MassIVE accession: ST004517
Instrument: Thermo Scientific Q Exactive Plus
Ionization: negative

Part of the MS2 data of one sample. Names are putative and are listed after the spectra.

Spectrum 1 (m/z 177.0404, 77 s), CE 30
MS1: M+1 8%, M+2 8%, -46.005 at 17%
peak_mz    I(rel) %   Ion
57.0343    5          C3H5O-
59.0139    4          C2H3O2-
71.0501    11         C4H7O-
72.9929    5
75.0085    4          C2H3O3-
85.0293    8          C4H5O2- (C2H4O4 lost)
87.0086    41         C3H3O3- (C3H6O3 lost)
87.0449    3          C4H7O2- (C2H2O4 lost)
97.0294    13
113.0241   11
115.0398   36         C5H7O3- (CH2O3 lost)
131.0348   13         C5H7O4- (CH2O2 lost)
133.0505   6          C5H9O4- (CO2 lost)
141.0191   15
159.0297   100        C6H7O5- (H2O lost)
177.0402   69         precursor
Spectrum 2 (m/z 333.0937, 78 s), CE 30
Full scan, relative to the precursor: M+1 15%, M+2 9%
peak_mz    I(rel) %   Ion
89.0243    100        C3H5O3-
110.0245   4
147.0296   5          C5H7O5-
200.0564   4
243.0621   19         C9H11N2O6- (C3H6O3 lost)
314.9319   4
Spectrum 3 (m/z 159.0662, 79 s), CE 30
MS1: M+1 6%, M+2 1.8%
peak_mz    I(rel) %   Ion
74.0246    2
83.0502    2          C5H7O- (C2H4O3 lost)
85.0660    1          C5H9O- (C2H2O3 lost)
95.0501    1          C6H7O- (CH2O2 + H2O lost)
97.0292    1          C5H5O2- (C2H6O2 lost)
97.0655    1          C6H9O- (CH2O3 lost)
113.0607   16         C6H9O2- (CH2O2 lost)
116.0349   1
121.0293   1
123.0449   1          C7H7O2- (2 H2O lost)
141.0556   1          C7H9O3- (H2O lost)
157.0504   9
159.0661   100        precursor
Spectrum 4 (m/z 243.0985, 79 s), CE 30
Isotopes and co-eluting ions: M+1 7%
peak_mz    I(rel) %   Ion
66.0348    4
82.0298    5          C4H4NO-
99.9255    8
110.0245   35         C5H4NO2-
111.0197   3
114.0558   100        C5H8NO2-
128.0352   27         C5H6NO3-
140.0356   4          C6H6NO3-
152.0353   8          C7H6NO3- (C3H9NO2 lost)
153.0303   8          C6H5N2O3- (C4H10O2 lost)
173.9630   5
181.0981   4          C9H13N2O2- (CH2O3 lost)
199.1092   6          C9H15N2O3- (CO2 lost)
200.0565   15         C8H10NO5- (C2H5N lost)
225.0876   8          C10H13N2O4- (H2O lost)
243.0979   12         precursor
Spectrum 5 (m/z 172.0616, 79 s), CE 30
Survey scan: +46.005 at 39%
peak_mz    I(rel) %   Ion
57.0344    11         C3H5O-
74.0248    12         C2H4NO2- (C5H6O2 lost)
84.0453    22         C4H6NO- (C3H4O3 lost)
86.0608    22         C4H8NO- (C3H2O3 lost)
87.0086    42         C3H3O3- (C4H7NO lost)
89.0247    17         C3H5O3- (C4H5NO lost)
92.9666    7
99.9259    10
100.0768   10         C5H10NO- (C2O3 lost)
110.0610   11         C6H8NO- (CH2O3 lost)
111.0087   11         C5H3O3- (C2H7NO lost)
111.0452   8          C6H7O2- (CH3NO2 lost)
112.0405   18         C5H6NO2- (C2H4O2 lost)
115.9203   8
116.0349   11         C4H6NO3- (C3H4O lost)
127.0759   8
128.0716   47         C6H10NO2- (CO2 lost)
129.0562   8          C6H9O3- (HNCO lost)
130.0509   71         C5H8NO3- (C2H2O lost)
155.0344   9          C7H7O4- (NH3 lost)
172.0614   100        precursor
Spectrum 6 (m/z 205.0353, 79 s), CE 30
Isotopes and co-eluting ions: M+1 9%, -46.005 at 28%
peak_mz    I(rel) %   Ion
71.0502    4          C4H7O-
87.0085    13         C3H3O3-
99.0451    33         C5H7O2-
101.0241   28         C4H5O3-
111.0087   33         C5H3O3- (C2H6O4 lost)
115.0398   17         C5H7O3- (C2H2O4 lost)
125.0242   100        C6H5O3- (CH4O4 lost)
143.0349   26         C6H7O4- (CH2O3 lost)
145.0141   48         C5H5O5- (C2H4O2 lost)
161.0040   3
161.0457   3
187.0247   40         C7H7O6- (H2O lost)
205.0351   58         precursor
Spectrum 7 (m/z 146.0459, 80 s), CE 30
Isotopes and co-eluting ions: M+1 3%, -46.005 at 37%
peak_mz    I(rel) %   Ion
57.0345    11         C3H5O- (C2H3NO3 lost)
85.0294    31         C4H5O2- (CH3NO2 lost)
101.0243   20         C4H5O3- (CH3NO lost)
102.0559   6          C4H8NO2- (CO2 lost)
103.0400   23         C4H7O3- (HNCO lost)
129.0192   100        C5H5O4- (NH3 lost)
Spectrum 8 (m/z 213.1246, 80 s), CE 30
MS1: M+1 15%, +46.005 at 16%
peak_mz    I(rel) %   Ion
61.9883    12
98.0243    8          C4H4NO2-
100.0774   5          C5H10NO-
114.0558   100        C5H8NO2- (C5H9NO lost)
123.0564   5          C6H7N2O- (C4H10O2 lost)
151.0267   5
154.0142   5
169.1349   8          C9H17N2O- (CO2 lost)
213.1244   79         precursor
Spectrum 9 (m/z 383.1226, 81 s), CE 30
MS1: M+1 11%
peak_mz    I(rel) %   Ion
61.9882    4
68.9919    6
93.0344    4
107.0499   3
119.0499   5          C8H7O-
163.0397   15         C9H7O3-
180.0664   100        C9H10NO3-
202.0488   28         C9H9NNaO3-
220.0588   4
383.1223   69         precursor
Spectrum 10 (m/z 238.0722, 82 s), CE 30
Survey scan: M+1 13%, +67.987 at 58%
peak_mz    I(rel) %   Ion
80.0944    2
94.0295    6          C5H4NO-
109.0403   10
110.0244   9          C5H4NO2-
122.0608   4          C7H8NO-
123.0561   4
138.0560   29         C7H8NO2-
146.0607   3          C9H8NO- (C2H4O4 lost)
150.0555   8          C8H8NO2- (C3H4O3 lost)
164.0719   4          C9H10NO2- (C2H2O3 lost)
166.0868   6          C9H12NO2- (C2O3 lost)
176.0714   10         C10H10NO2- (CH2O3 lost)
180.0667   3          C9H10NO3- (C2H2O2 lost)
194.0819   37         C10H12NO3- (CO2 lost)
202.9773   3
220.0615   4          C11H10NO4- (H2O lost)
238.0719   100        precursor
Spectrum 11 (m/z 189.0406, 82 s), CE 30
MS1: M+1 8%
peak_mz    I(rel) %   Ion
59.0139    7          C2H3O2-
85.0292    4          C4H5O2-
99.0088    18         C4H3O3- (C3H6O3 lost)
100.9534   3
101.0801   4
102.0560   12
103.0592   18
113.9959   3
128.0353   9
129.0193   100        C5H5O4- (C2H4O2 lost)
129.0389   26
144.9590   22
145.0697   6
164.0352   3
171.0492   10
174.0171   30         C6H6O6-•
189.0406   36         precursor
Spectrum 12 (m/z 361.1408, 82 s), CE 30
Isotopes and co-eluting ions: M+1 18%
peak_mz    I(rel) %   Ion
58.0326    5
61.9884    6
68.9928    6
117.0194   13         C4H5O4-
119.0507   6          C8H7O-
133.0507   10         C5H9O4-
163.0396   8          C9H7O3-
180.0666   100        C9H10NO3-
194.0880   6
Spectrum 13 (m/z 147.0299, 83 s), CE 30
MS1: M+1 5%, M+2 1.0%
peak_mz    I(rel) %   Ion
57.0346    15         C3H5O- (C2H2O4 lost)
61.9885    4
85.0295    51         C4H5O2- (CH2O3 lost)
87.0087    21         C3H3O3- (C2H4O2 lost)
101.0243   25         C4H5O3- (CH2O2 lost)
102.9486   3
103.0399   28         C4H7O3- (CO2 lost)
129.0192   100        C5H5O4- (H2O lost)
147.0298   36         precursor
Spectrum 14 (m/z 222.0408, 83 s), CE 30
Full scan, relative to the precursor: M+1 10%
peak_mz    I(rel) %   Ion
91.0219    5
108.0456   4          C6H6NO-
129.1663   4
134.0249   17         C7H4NO2- (C3H4O3 lost)
134.0612   7          C8H8NO- (C2O4 lost)
135.0122   18
150.0561   55         C8H8NO2- (C2O3 lost)
160.0403   85         C9H6NO2- (CH2O3 lost)
161.0446   4
162.0197   100
176.0345   6          C9H6NO3- (CH2O2 lost)
222.0415   17         precursor
Spectrum 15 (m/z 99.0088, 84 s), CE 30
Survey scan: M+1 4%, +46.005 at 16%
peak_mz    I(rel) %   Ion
55.0187    32         C3H3O- (CO2 lost)
70.0221    10
70.0255    10
71.0138    9          C3H3O2- (CO lost)
75.9468    8
90.9039    8
99.0087    100        precursor
Spectrum 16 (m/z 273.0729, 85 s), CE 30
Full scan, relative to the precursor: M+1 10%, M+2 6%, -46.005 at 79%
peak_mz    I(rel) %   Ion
73.0294    16         C3H5O2-
99.0085    6          C4H3O3-
117.0192   100        C4H5O4-
133.0504   5          C5H9O4-
140.1806   6
172.9765   12
184.0614   18         C8H10NO4- (C2H3NO3 lost)
227.0674   93         C9H11N2O5- (CH2O2 lost)
228.0719   6
Spectrum 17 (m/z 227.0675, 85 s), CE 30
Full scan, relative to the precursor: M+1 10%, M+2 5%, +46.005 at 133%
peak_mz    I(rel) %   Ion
94.0297    52         C5H4NO-
98.0245    9          C4H4NO2-
136.0410   12         C7H6NO2- (C2H5NO3 lost)
159.0666   20         C7H11O4- (C2N2O lost)
183.9585   8
184.0616   100        C8H10NO4- (HNCO lost)
220.2795   8
227.0670   45         precursor
Spectrum 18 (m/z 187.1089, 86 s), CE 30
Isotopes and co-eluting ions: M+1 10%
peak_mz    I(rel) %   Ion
59.0138    15         C2H3O2-
67.8881    4
88.0404    4          C3H6NO2- (C5H9NO lost)
99.0450    4          C5H7O2- (C3H8N2O lost)
100.0768   6          C5H10NO- (C3H5NO2 lost)
102.0558   17         C4H8NO2- (C4H7NO lost)
116.0716   17         C5H10NO2- (C3H5NO lost)
122.1436   4
125.0244   16
128.0352   32         C5H6NO3- (C3H9N lost)
130.0873   11         C6H12NO2- (C2H3NO lost)
142.0865   4          C7H12NO2- (CH3NO lost)
143.1188   60         C7H15N2O- (CO2 lost)
144.0670   12         C6H10NO3- (C2H5N lost)
170.0465   11
185.0810   4
187.1087   100        precursor
Spectrum 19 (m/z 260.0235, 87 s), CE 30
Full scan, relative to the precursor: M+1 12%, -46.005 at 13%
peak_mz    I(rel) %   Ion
60.9872    3
79.9573    9
93.0342    7          C6H5O-
119.0498   24         C8H7O-
130.0872   6
163.0400   4          C9H7O3- (H3NO3S lost)
175.0249   4          C6H7O6- (C3H3NS lost)
180.0665   52         C9H10NO3- (SO3 lost)
180.8209   3
186.0004   5
199.0069   28         C8H7O4S- (CH3NO2 lost)
215.0023   11         C8H7O5S- (CH3NO lost)
220.0632   4
260.0233   100        precursor
Spectrum 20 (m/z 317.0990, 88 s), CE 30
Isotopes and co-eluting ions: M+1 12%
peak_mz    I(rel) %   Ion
89.0243    8          C3H5O3-
102.0560   19         C4H8NO2-
114.1377   3
127.0511   4          C5H7N2O2-
128.0352   100        C5H6NO3-
146.0457   67         C5H8NO4-
170.0462   6          C7H8NO4-
188.0565   7          C7H10NO5-
213.0881   10         C9H13N2O4-
299.0880   15         C12H15N2O7- (H2O lost)
317.0992   57         precursor
Spectrum 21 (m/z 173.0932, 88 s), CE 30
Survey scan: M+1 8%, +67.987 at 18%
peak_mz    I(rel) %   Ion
58.0297    2
73.0407    12         C2H5N2O-
87.0086    14         C3H3O3- (C4H10N2 lost)
100.0768   3          C5H10NO- (C2H3NO2 lost)
111.0088   7
111.0451   6          C6H7O2- (CH6N2O lost)
116.0716   72         C5H10NO2- (C2H3NO lost)
128.0715   9          C6H10NO2- (CH3NO lost)
128.9641   11
129.1033   77         C6H13N2O- (CO2 lost)
130.0511   3          C5H8NO3- (C2H5N lost)
131.0820   3          C5H11N2O2- (C2H2O lost)
173.0931   100        precursor
Spectrum 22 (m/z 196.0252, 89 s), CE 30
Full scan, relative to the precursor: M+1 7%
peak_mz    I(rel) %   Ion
108.0453   100        C6H6NO- (C2O4 lost)
152.0352   80         C7H6NO3- (CO2 lost)
153.0384   3
196.0250   20         precursor
Spectrum 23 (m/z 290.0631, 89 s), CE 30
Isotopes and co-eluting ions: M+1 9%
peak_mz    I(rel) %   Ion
61.9883    100
128.0352   11         C5H6NO3-
188.9488   4
189.9518   4
200.0567   7          C8H10NO5- (CH2N2O3 lost)
Spectrum 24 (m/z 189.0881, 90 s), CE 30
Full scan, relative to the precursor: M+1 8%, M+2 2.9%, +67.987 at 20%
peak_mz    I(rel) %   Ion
100.0767   10         C5H10NO- (C2H3NO3 lost)
129.0193   4          C5H5O4- (C2H8N2 lost)
146.0822   100        C6H12NO3- (HNCO lost)
172.0620   13         C7H10NO4- (NH3 lost)
189.0884   8          precursor
Spectrum 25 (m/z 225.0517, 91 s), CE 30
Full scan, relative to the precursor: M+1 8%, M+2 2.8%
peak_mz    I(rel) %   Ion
66.0347    7          C4H4N-
109.0405   100        C5H5N2O-
110.0438   3
115.0034   8          C4H3O4-
181.0618   16         C8H9N2O3- (CO2 lost)
196.9571   11
225.0525   6          precursor

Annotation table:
1 (177.0404): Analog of 3-Hydroxyglutaric acid (O=C(O)CC(O)CC(=O)O); mass difference +30.0106, +CH2O. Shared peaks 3, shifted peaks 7. Ion C6H9O6-, neutral C6H10O6. Treat the relationship as a lead only.
2 (333.0937): Tentative composition C12H17N2O9-.
3 (159.0662): Ion formula C7H11O4-; adduct and structure open.
4 (243.0985): Ion formula C10H15N2O5-; adduct and structure open. Class: Carboxylic acids and derivatives.
5 (172.0616): Ion formula C7H10NO4-; adduct and structure open. Class: Carboxylic acids and derivatives.
6 (205.0353): Ion formula C7H9O7-; adduct and structure open. Class: Carboxylic acids and derivatives.
7 (146.0459): Ion formula C5H8NO4-; adduct and structure open.
8 (213.1246): Tentative composition C10H17N2O3-. Class: Carboxylic acids and derivatives.
9 (383.1226): Ion formula C18H20N2NaO6-; adduct and structure open. Another ion of the same compound would help confirm this.
10 (238.0722): Likely formula C11H13NO5 ([M-H]-, ion C11H12NO5-).
11 (189.0406): Ion formula C7H9O6-; adduct and structure open.
12 (361.1408): Ion formula C18H21N2O6-; adduct and structure open. Class: Carboxylic acids and derivatives.
13 (147.0299): Ion formula C5H7O5-; adduct and structure open. Class: Hydroxy acids and derivatives.
14 (222.0408): Ion formula C10H8NO5-; adduct and structure open.
15 (99.0088): Likely formula C4H4O3 ([M-H]-, ion C4H3O3-).
Ranked candidates for C4H4O3 [M-H]-: Succinic anhydride, O=C1CCC(=O)O1: 0.31; 3-acetyloxiran-2-one, CC(=O)C1OC1=O: 0.07; 2-hydroxyfuran-3-one, O=C1C=COC1O: 0.04; something else: 0.58
16 (273.0729): Ion formula C10H13N2O7-; adduct and structure open.
17 (227.0675): Ion formula C9H11N2O5-; adduct and structure open. Class: Pyrimidine nucleosides.
18 (187.1089): Ion formula C8H15N2O3-; adduct and structure open. Class: Carboxylic acids and derivatives. May be an in-source fragment.
19 (260.0235): Ion formula C9H10NO6S-; adduct and structure open.
20 (317.0990): Likely formula C12H18N2O8 ([M-H]-, ion C12H17N2O8-). Class: Carboxylic acids and derivatives.
Ranked candidates for C12H18N2O8 [M-H]-: CC(=O)NC(CCC(=O)NC(CCC(=O)O)C(=O)O)C(=O)O (in silico): 0.14; CC(=O)NC(CCC(=O)O)C(=O)NC(CCC(=O)O)C(=O)O: 0.09; something else: 0.77
21 (173.0932): Ion formula C7H13N2O3-; adduct and structure open. Class: Carboxylic acids and derivatives.
22 (196.0252): Likely formula C8H7NO5 ([M-H]-, ion C8H6NO5-).
Ranked candidates for C8H7NO5 [M-H]-: Ichiba acid, Cc1ncc(C(=O)O)c(C(=O)O)c1O: 0.22; something else: 0.78
23 (290.0631): Precursor ion composition C9H12N3O8-; no structure assigned.
24 (189.0881): Likely formula C7H14N2O4 ([M-H]-, ion C7H13N2O4-). Class: Carboxylic acids and derivatives.
25 (225.0517): Tentative composition C9H9N2O5-.
Ranked candidates for C9H10N2O5 [M-H]-: 2-(1H-pyrrole-2-carbonylamino)butanedioic acid, O=C(O)CC(NC(=O)c1ccc[nH]1)C(=O)O: 0.12; something else: 0.88
